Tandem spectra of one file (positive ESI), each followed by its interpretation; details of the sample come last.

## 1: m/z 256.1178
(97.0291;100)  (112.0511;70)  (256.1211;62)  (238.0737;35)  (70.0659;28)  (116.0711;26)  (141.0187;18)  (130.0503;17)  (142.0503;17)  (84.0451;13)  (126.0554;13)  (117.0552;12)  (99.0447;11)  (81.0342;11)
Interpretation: Composition C12H18NO5+; not identified further. (p = 0.98). Retention 140 s.
Annotated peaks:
- m/z 256.1211 C12H18NO5+ precursor
- m/z 142.0503 C6H8NO3+
- m/z 141.0187 C6H5O4+
- m/z 130.0503 C5H8NO3+
- m/z 126.0554 C6H8NO2+
- m/z 117.0552 C5H9O3+
- m/z 116.0711 C5H10NO2+
- m/z 99.0447 C5H7O2+
- m/z 97.0291 C5H5O2+
- m/z 84.0451 C4H6NO+
- m/z 81.0342 C5H5O+
- m/z 70.0659 C4H8N+

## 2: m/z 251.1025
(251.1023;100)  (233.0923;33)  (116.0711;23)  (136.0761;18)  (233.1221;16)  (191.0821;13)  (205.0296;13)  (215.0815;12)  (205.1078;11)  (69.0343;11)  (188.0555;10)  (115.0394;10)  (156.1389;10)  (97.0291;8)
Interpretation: Ion formula probably C12H15N2O4+. (p = 0.51). Retention 140 s.
Annotated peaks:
- m/z 251.1023 C12H15N2O4+ precursor
- m/z 233.0923 C12H13N2O3+
- m/z 215.0815 C12H11N2O2+
- m/z 191.0821 C10H11N2O2+
- m/z 136.0761 C8H10NO+
- m/z 116.0711 C5H10NO2+
- m/z 115.0394 C5H7O3+
- m/z 97.0291 C5H5O2+
- m/z 69.0343 C4H5O+

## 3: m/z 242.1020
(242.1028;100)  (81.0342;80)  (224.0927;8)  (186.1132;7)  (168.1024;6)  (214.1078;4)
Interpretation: Composition C11H16NO5+; not identified further. (p = 1.00). Retention 141 s.
Annotated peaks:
- m/z 242.1028 C11H16NO5+ precursor
- m/z 224.0927 C11H14NO4+
- m/z 214.1078 C10H16NO4+
- m/z 186.1132 C9H16NO3+
- m/z 168.1024 C9H14NO2+
- m/z 81.0342 C5H5O+

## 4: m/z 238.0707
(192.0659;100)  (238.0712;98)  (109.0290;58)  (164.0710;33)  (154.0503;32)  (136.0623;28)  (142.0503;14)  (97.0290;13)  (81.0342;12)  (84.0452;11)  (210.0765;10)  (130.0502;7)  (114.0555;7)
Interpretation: Composition C11H12NO5+; not identified further. Likely class: Carboxylic acids and derivatives. (p = 1.00) Co-elutes with scan 1, which gives this ion as a fragment: possibly formed in the source. Retention 141 s.
Annotated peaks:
- m/z 238.0712 C11H12NO5+ precursor
- m/z 210.0765 C10H12NO4+
- m/z 192.0659 C10H10NO3+
- m/z 164.0710 C9H10NO2+
- m/z 154.0503 C7H8NO3+
- m/z 142.0503 C6H8NO3+
- m/z 130.0502 C5H8NO3+
- m/z 114.0555 C5H8NO2+
- m/z 109.0290 C6H5O2+
- m/z 97.0290 C5H5O2+
- m/z 84.0452 C4H6NO+
- m/z 81.0342 C5H5O+

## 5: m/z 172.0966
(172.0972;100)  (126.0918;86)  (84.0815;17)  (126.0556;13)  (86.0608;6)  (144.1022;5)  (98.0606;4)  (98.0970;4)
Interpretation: Composition C8H14NO3+; not identified further. Likely class: Carboxylic acids and derivatives. (p = 1.00). Retention 141 s.
Annotated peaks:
- m/z 172.0972 C8H14NO3+ precursor
- m/z 144.1022 C7H14NO2+
- m/z 126.0918 C7H12NO+
- m/z 126.0556 C6H8NO2+
- m/z 98.0970 C6H12N+
- m/z 98.0606 C5H8NO+
- m/z 86.0608 C4H8NO+
- m/z 84.0815 C5H10N+

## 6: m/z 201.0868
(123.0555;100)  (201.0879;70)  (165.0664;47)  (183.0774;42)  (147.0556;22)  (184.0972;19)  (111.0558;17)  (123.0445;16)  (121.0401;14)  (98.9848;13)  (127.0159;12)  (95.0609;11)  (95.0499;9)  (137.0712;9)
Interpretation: Composition C8H13N2O4+; not identified further. (p = 1.00). Retention 141 s.
Annotated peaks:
- m/z 201.0879 C8H13N2O4+ precursor
- m/z 183.0774 C8H11N2O3+
- m/z 165.0664 C8H9N2O2+
- m/z 147.0556 C8H7N2O+
- m/z 137.0712 C7H9N2O+
- m/z 123.0555 C6H7N2O+
- m/z 123.0445 C7H7O2+
- m/z 121.0401 C6H5N2O+
- m/z 111.0558 C5H7N2O+
- m/z 95.0609 C5H7N2+
- m/z 95.0499 C6H7O+

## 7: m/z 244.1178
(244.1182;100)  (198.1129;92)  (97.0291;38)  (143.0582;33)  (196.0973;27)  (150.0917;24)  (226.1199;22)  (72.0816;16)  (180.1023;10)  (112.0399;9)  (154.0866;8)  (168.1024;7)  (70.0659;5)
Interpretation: Composition C11H18NO5+; not identified further. Likely class: Carboxylic acids and derivatives. (p = 0.99). Retention 142 s.
Annotated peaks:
- m/z 244.1182 C11H18NO5+ precursor
- m/z 198.1129 C10H16NO3+
- m/z 196.0973 C10H14NO3+
- m/z 180.1023 C10H14NO2+
- m/z 168.1024 C9H14NO2+
- m/z 154.0866 C8H12NO2+
- m/z 150.0917 C9H12NO+
- m/z 112.0399 C5H6NO2+
- m/z 97.0291 C5H5O2+
- m/z 72.0816 C4H10N+
- m/z 70.0659 C4H8N+

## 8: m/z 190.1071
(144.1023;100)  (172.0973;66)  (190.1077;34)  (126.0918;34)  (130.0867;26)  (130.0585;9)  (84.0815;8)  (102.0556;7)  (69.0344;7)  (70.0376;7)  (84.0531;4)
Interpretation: Composition C8H16NO4+; not identified further. Likely class: Carboxylic acids and derivatives. (p = 1.00). Retention 142 s.
Annotated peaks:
- m/z 190.1077 C8H16NO4+ precursor
- m/z 172.0973 C8H14NO3+
- m/z 144.1023 C7H14NO2+
- m/z 130.0867 C6H12NO2+
- m/z 126.0918 C7H12NO+
- m/z 102.0556 C4H8NO2+
- m/z 84.0815 C5H10N+
- m/z 69.0344 C4H5O+

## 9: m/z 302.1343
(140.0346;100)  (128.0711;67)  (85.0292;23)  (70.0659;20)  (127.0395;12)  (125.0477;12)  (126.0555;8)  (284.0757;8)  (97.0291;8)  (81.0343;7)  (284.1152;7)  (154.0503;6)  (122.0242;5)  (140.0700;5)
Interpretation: Composition C12H20N3O6+; not identified further. (p = 0.99). Retention 143 s.
Annotated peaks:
- m/z 154.0503 C7H8NO3+
- m/z 140.0346 C6H6NO3+
- m/z 128.0711 C6H10NO2+
- m/z 127.0395 C6H7O3+
- m/z 126.0555 C6H8NO2+
- m/z 125.0477 C6H7NO2+•
- m/z 122.0242 C6H4NO2+
- m/z 97.0291 C5H5O2+
- m/z 85.0292 C4H5O2+
- m/z 81.0343 C5H5O+
- m/z 70.0659 C4H8N+

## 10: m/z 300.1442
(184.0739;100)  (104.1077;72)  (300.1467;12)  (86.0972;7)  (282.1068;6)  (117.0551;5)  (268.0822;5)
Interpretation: Formula C14H21NO6 ([M+H]+), rings plus double bonds: 5. No structure assigned. Retention 143 s.
Annotated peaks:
- m/z 300.1467 C14H22NO6+ precursor
- m/z 184.0739 C9H12O4+•
- m/z 117.0551 C5H9O3+
- m/z 104.1077 C5H14NO+
- m/z 86.0972 C5H12N+

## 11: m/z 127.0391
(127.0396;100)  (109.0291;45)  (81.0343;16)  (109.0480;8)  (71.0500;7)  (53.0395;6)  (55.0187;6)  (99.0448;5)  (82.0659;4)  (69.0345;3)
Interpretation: Composition C6H7O3+; not identified further. May be an in-source fragment. (p = 1.00). Retention 143 s.
Annotated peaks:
- m/z 127.0396 C6H7O3+ precursor
- m/z 109.0291 C6H5O2+
- m/z 99.0448 C5H7O2+
- m/z 81.0343 C5H5O+
- m/z 71.0500 C4H7O+
- m/z 69.0345 C4H5O+
- m/z 55.0187 C3H3O+
- m/z 53.0395 C4H5+

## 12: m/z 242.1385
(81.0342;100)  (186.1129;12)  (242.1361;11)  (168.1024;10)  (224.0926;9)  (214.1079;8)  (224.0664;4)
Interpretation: Composition C12H20NO4+; not identified further. (p = 0.99). Retention 143 s.
Annotated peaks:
- m/z 214.1079 C10H16NO4+
- m/z 186.1129 C9H16NO3+
- m/z 168.1024 C9H14NO2+
- m/z 81.0342 C5H5O+

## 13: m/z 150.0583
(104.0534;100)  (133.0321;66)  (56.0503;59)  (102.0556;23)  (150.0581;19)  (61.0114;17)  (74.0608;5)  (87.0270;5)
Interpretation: Level 2: Methionine | C5H11NO2S | [M+H]+ | CSCCC(N)C(=O)O. (Carboxylic acids and derivatives). Retention 143 s.
Annotated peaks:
- m/z 150.0581 C5H12NO2S+ precursor
- m/z 133.0321 C5H9O2S+
- m/z 104.0534 C4H10NS+
- m/z 102.0556 C4H8NO2+
- m/z 87.0270 C4H7S+
- m/z 74.0608 C3H8NO+
- m/z 61.0114 C2H5S+
- m/z 56.0503 C3H6N+

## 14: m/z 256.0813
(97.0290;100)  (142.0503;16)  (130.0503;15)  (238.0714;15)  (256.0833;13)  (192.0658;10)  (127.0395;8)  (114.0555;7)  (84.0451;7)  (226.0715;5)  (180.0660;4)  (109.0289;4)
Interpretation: Composition C11H14NO6+; not identified further. Likely class: Carboxylic acids and derivatives. (p = 0.99). Retention 143 s.
Annotated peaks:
- m/z 256.0833 C11H14NO6+ precursor
- m/z 238.0714 C11H12NO5+
- m/z 226.0715 C10H12NO5+
- m/z 192.0658 C10H10NO3+
- m/z 180.0660 C9H10NO3+
- m/z 142.0503 C6H8NO3+
- m/z 130.0503 C5H8NO3+
- m/z 127.0395 C6H7O3+
- m/z 114.0555 C5H8NO2+
- m/z 109.0289 C6H5O2+
- m/z 97.0290 C5H5O2+
- m/z 84.0451 C4H6NO+

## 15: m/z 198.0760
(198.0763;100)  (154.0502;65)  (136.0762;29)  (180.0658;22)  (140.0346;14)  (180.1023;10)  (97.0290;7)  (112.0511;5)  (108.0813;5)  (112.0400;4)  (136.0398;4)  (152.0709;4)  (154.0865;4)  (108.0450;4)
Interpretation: Composition C9H12NO4+; not identified further. (p = 1.00). Retention 144 s.
Annotated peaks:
- m/z 198.0763 C9H12NO4+ precursor
- m/z 180.0658 C9H10NO3+
- m/z 154.0865 C8H12NO2+
- m/z 154.0502 C7H8NO3+
- m/z 152.0709 C8H10NO2+
- m/z 140.0346 C6H6NO3+
- m/z 136.0762 C8H10NO+
- m/z 136.0398 C7H6NO2+
- m/z 112.0400 C5H6NO2+
- m/z 108.0813 C7H10N+
- m/z 108.0450 C6H6NO+
- m/z 97.0290 C5H5O2+

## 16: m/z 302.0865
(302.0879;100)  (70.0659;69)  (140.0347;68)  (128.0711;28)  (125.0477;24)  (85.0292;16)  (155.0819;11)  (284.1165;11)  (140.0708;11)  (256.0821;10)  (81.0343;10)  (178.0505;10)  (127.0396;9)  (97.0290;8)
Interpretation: Composition C12H16NO8+; not identified further. (p = 0.98). Retention 144 s.
Annotated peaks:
- m/z 302.0879 C12H16NO8+ precursor
- m/z 256.0821 C11H14NO6+
- m/z 178.0505 C9H8NO3+
- m/z 140.0708 C7H10NO2+
- m/z 140.0347 C6H6NO3+
- m/z 128.0711 C6H10NO2+
- m/z 127.0396 C6H7O3+
- m/z 125.0477 C6H7NO2+•
- m/z 97.0290 C5H5O2+
- m/z 85.0292 C4H5O2+
- m/z 81.0343 C5H5O+
- m/z 70.0659 C4H8N+

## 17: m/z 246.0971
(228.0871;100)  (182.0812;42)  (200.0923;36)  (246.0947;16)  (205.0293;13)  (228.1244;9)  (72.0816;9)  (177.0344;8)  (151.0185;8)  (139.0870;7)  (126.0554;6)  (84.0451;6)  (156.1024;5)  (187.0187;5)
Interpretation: Ion C10H16NO6+, likely [M+H]+ of C10H15NO6; structure open. Likely class: Carboxylic acids and derivatives. (p = 0.93). Retention 144 s.
Annotated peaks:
- m/z 228.0871 C10H14NO5+
- m/z 200.0923 C9H14NO4+
- m/z 182.0812 C9H12NO3+
- m/z 156.1024 C8H14NO2+
- m/z 126.0554 C6H8NO2+
- m/z 84.0451 C4H6NO+
- m/z 72.0816 C4H10N+

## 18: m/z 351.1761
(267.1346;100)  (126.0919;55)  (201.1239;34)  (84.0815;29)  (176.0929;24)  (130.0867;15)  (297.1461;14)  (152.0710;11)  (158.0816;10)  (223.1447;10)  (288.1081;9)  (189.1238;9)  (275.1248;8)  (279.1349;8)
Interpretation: Ion C14H27N2O8+, likely [M+H]+ of C14H26N2O8; structure open. (p = 0.98). Retention 144 s.
Annotated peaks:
- m/z 297.1461 C14H21N2O5+
- m/z 288.1081 C12H18NO7+
- m/z 279.1349 C14H19N2O4+
- m/z 275.1248 C11H19N2O6+
- m/z 267.1346 C13H19N2O4+
- m/z 223.1447 C12H19N2O2+
- m/z 201.1239 C9H17N2O3+
- m/z 189.1238 C8H17N2O3+
- m/z 176.0929 C7H14NO4+
- m/z 158.0816 C7H12NO3+
- m/z 152.0710 C8H10NO2+
- m/z 130.0867 C6H12NO2+
- m/z 126.0919 C7H12NO+
- m/z 84.0815 C5H10N+

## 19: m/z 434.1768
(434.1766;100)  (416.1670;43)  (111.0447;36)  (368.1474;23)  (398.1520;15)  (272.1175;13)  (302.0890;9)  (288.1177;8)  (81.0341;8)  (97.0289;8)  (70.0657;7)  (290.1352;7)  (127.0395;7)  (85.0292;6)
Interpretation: Ion formula probably C17H28N3O10+. (p = 0.72). Retention 145 s.
Annotated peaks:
- m/z 434.1766 C17H28N3O10+ precursor
- m/z 416.1670 C17H26N3O9+
- m/z 368.1474 C16H22N3O7+
- m/z 302.0890 C12H16NO8+
- m/z 290.1352 C11H20N3O6+
- m/z 272.1175 C15H16N2O3+•
- m/z 127.0395 C6H7O3+
- m/z 111.0447 C6H7O2+
- m/z 97.0289 C5H5O2+
- m/z 85.0292 C4H5O2+
- m/z 81.0341 C5H5O+
- m/z 70.0657 C4H8N+

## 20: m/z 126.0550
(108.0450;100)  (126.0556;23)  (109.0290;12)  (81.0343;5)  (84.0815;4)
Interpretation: Composition C6H8NO2+; not identified further. (p = 1.00). Retention 146 s.
Annotated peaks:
- m/z 126.0556 C6H8NO2+ precursor
- m/z 109.0290 C6H5O2+
- m/z 108.0450 C6H6NO+
- m/z 81.0343 C5H5O+

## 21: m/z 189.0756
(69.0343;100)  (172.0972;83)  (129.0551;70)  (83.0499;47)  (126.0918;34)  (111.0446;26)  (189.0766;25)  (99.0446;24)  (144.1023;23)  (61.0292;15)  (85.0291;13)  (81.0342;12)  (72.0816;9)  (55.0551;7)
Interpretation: Composition C8H13O5+; not identified further. (p = 1.00). Retention 146 s.
Annotated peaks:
- m/z 189.0766 C8H13O5+ precursor
- m/z 129.0551 C6H9O3+
- m/z 111.0446 C6H7O2+
- m/z 99.0446 C5H7O2+
- m/z 85.0291 C4H5O2+
- m/z 83.0499 C5H7O+
- m/z 81.0342 C5H5O+
- m/z 69.0343 C4H5O+
- m/z 61.0292 C2H5O2+
- m/z 55.0551 C4H7+

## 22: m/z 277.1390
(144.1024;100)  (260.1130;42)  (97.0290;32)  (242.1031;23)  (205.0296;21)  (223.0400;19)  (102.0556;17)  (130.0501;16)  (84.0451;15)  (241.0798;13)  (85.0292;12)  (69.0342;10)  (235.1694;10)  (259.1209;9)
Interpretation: Ion formula probably C11H21N2O6+. (p = 0.89). Retention 146 s.
Annotated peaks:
- m/z 260.1130 C11H18NO6+
- m/z 242.1031 C11H16NO5+
- m/z 144.1024 C7H14NO2+
- m/z 130.0501 C5H8NO3+
- m/z 102.0556 C4H8NO2+
- m/z 97.0290 C5H5O2+
- m/z 85.0292 C4H5O2+
- m/z 84.0451 C4H6NO+
- m/z 69.0342 C4H5O+

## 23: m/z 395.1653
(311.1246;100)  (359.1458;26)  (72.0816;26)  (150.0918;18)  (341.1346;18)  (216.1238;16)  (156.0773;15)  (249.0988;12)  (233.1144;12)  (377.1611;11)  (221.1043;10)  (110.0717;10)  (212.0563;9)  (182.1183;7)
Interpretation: Ion C15H27N2O10+, likely [M+H]+ of C15H26N2O10; structure open. (p = 0.90). Retention 146 s.
Candidates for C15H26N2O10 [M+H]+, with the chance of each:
- CC(C)C(NCC1(O)OCC(O)C(O)C1O)C(=O)NC(CC(=O)O)C(=O)O 15%
- something else 85%
Annotated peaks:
- m/z 359.1458 C15H23N2O8+
- m/z 341.1346 C15H21N2O7+
- m/z 311.1246 C14H19N2O6+
- m/z 249.0988 C10H17O7+
- m/z 233.1144 C9H17N2O5+
- m/z 216.1238 C10H18NO4+
- m/z 212.0563 C9H10NO5+
- m/z 182.1183 C10H16NO2+
- m/z 150.0918 C9H12NO+
- m/z 72.0816 C4H10N+

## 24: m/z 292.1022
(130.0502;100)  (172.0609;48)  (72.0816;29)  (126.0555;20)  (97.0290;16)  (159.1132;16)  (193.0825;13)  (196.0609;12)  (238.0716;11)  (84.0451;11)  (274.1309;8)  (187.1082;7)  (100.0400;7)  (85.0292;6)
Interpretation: Composition C11H18NO8+; not identified further. (p = 0.96). Retention 147 s.
Annotated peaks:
- m/z 238.0716 C11H12NO5+
- m/z 196.0609 C9H10NO4+
- m/z 172.0609 C7H10NO4+
- m/z 130.0502 C5H8NO3+
- m/z 126.0555 C6H8NO2+
- m/z 100.0400 C4H6NO2+
- m/z 97.0290 C5H5O2+
- m/z 85.0292 C4H5O2+
- m/z 84.0451 C4H6NO+
- m/z 72.0816 C4H10N+

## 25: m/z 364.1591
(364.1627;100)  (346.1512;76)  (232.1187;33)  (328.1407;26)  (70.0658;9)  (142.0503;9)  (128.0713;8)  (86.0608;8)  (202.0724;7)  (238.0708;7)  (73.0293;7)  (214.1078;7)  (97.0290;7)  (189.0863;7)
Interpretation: Level 4: C15H26NO9+. Retention 147 s.
Annotated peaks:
- m/z 364.1627 C15H26NO9+ precursor
- m/z 346.1512 C15H24NO8+
- m/z 328.1407 C15H22NO7+
- m/z 232.1187 C10H18NO5+
- m/z 214.1078 C10H16NO4+
- m/z 202.0724 C8H12NO5+
- m/z 142.0503 C6H8NO3+
- m/z 128.0713 C6H10NO2+
- m/z 97.0290 C5H5O2+
- m/z 86.0608 C4H8NO+
- m/z 73.0293 C3H5O2+
- m/z 70.0658 C4H8N+

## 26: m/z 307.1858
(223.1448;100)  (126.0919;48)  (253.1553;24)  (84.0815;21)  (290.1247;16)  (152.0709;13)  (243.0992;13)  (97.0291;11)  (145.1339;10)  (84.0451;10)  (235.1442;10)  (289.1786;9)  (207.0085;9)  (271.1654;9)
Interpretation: Ion C13H27N2O6+, likely [M+H]+ of C13H26N2O6; structure open. (p = 0.97). Retention 148 s.
Annotated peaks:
- m/z 253.1553 C13H21N2O3+
- m/z 235.1442 C13H19N2O2+
- m/z 223.1448 C12H19N2O2+
- m/z 152.0709 C8H10NO2+
- m/z 145.1339 C7H17N2O+
- m/z 126.0919 C7H12NO+
- m/z 97.0291 C5H5O2+
- m/z 84.0815 C5H10N+
- m/z 84.0451 C4H6NO+

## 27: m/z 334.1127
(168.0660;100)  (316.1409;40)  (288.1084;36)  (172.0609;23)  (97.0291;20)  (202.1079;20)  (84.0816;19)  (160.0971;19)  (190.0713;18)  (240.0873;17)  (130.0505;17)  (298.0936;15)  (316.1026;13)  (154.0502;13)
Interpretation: Composition C13H20NO9+; not identified further. (p = 0.97). Retention 148 s.
Annotated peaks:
- m/z 298.0936 C13H16NO7+
- m/z 288.1084 C12H18NO7+
- m/z 240.0873 C11H14NO5+
- m/z 202.1079 C9H16NO4+
- m/z 190.0713 C7H12NO5+
- m/z 172.0609 C7H10NO4+
- m/z 168.0660 C8H10NO3+
- m/z 160.0971 C7H14NO3+
- m/z 154.0502 C7H8NO3+
- m/z 130.0505 C5H8NO3+
- m/z 97.0291 C5H5O2+
- m/z 84.0816 C5H10N+

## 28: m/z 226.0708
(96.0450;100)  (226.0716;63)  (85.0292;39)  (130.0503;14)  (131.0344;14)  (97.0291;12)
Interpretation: Composition C10H12NO5+; not identified further. (p = 1.00). Retention 149 s.
Annotated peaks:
- m/z 226.0716 C10H12NO5+ precursor
- m/z 131.0344 C5H7O4+
- m/z 130.0503 C5H8NO3+
- m/z 97.0291 C5H5O2+
- m/z 96.0450 C5H6NO+
- m/z 85.0292 C4H5O2+

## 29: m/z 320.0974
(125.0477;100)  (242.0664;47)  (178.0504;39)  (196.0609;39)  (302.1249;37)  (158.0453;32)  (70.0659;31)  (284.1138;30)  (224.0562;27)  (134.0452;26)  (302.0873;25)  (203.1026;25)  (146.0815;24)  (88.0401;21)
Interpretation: Ion formula probably C12H18NO9+. (p = 0.84). Retention 149 s.
Annotated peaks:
- m/z 302.0873 C12H16NO8+
- m/z 242.0664 C10H12NO6+
- m/z 224.0562 C10H10NO5+
- m/z 196.0609 C9H10NO4+
- m/z 178.0504 C9H8NO3+
- m/z 158.0453 C6H8NO4+
- m/z 146.0815 C6H12NO3+
- m/z 134.0452 C4H8NO4+
- m/z 125.0477 C6H7NO2+•
- m/z 88.0401 C3H6NO2+
- m/z 70.0659 C4H8N+

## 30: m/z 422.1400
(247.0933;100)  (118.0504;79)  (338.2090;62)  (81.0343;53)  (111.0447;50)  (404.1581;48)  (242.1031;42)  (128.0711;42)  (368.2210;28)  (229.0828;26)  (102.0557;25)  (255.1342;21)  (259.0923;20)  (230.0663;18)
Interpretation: Ion C15H24N3O11+, likely [M+H]+ of C15H23N3O11; structure open. (p = 0.91). Retention 149 s.
Annotated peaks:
- m/z 255.1342 C12H19N2O4+
- m/z 247.0933 C9H15N2O6+
- m/z 242.1031 C11H16NO5+
- m/z 230.0663 C9H12NO6+
- m/z 229.0828 C9H13N2O5+
- m/z 128.0711 C6H10NO2+
- m/z 118.0504 C4H8NO3+
- m/z 111.0447 C6H7O2+
- m/z 102.0557 C4H8NO2+
- m/z 81.0343 C5H5O+

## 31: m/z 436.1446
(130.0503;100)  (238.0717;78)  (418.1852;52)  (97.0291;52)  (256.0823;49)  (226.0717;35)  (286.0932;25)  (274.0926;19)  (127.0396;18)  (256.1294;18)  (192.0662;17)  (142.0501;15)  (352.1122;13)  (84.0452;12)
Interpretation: Composition C17H26NO12+; not identified further. (p = 0.94). Retention 149 s.
Annotated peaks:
- m/z 286.0932 C12H16NO7+
- m/z 274.0926 C11H16NO7+
- m/z 256.0823 C11H14NO6+
- m/z 238.0717 C11H12NO5+
- m/z 226.0717 C10H12NO5+
- m/z 192.0662 C10H10NO3+
- m/z 142.0501 C6H8NO3+
- m/z 130.0503 C5H8NO3+
- m/z 127.0396 C6H7O3+
- m/z 97.0291 C5H5O2+
- m/z 84.0452 C4H6NO+

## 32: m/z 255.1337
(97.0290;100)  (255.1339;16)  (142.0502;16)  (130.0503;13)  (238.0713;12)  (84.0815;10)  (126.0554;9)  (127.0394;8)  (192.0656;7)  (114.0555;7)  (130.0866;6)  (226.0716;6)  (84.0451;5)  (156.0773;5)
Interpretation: Composition C12H19N2O4+; not identified further. (p = 0.97). Retention 150 s.
Annotated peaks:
- m/z 255.1339 C12H19N2O4+ precursor
- m/z 192.0656 C10H10NO3+
- m/z 142.0502 C6H8NO3+
- m/z 130.0866 C6H12NO2+
- m/z 130.0503 C5H8NO3+
- m/z 127.0394 C6H7O3+
- m/z 126.0554 C6H8NO2+
- m/z 114.0555 C5H8NO2+
- m/z 97.0290 C5H5O2+
- m/z 84.0815 C5H10N+
- m/z 84.0451 C4H6NO+

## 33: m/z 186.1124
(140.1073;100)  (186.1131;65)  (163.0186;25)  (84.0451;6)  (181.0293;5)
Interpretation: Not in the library, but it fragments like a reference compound (O=C(O)C1CCCN1CC(O)C(O)CO) offset by -34.0055 = -H2O2. 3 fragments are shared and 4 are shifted. Formula C9H15NO3, [M+H]+. The link is tentative. Retention 151 s.
Annotated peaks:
- m/z 186.1131 C9H16NO3+ precursor
- m/z 140.1073 C8H14NO+

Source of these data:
Source given for the study: cereal vinegar sediment (food)
Acquired on: Q Exactive HF-X
Sample metadata: material: cereal vinegar sediment; method: positive mode, HSS T3, Q Exactive HF-X; extract: 80% methanol
Data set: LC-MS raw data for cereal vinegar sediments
